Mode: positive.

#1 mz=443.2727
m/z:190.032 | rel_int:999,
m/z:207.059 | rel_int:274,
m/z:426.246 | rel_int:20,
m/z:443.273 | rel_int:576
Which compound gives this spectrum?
Best formula C26H38N2O2S as [M+H]+; not identified further. Retention time: 349 s.
Peak formulas, by exact mass: 190.032 C10H8NOS+; 207.059 C10H11N2OS+; 443.273 C26H39N2O2S+ precursor

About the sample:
Organism or sample type: Pseudomonas chlororaphis
Mass spectrometer: Q Exactive
Study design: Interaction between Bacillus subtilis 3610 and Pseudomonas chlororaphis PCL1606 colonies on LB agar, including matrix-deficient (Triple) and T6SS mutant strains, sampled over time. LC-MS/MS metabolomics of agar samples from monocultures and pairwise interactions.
Sample: time: 96 h; medium: LB agar; genotype: wild type
Dataset: Pseud Bac timecourse 2
Repository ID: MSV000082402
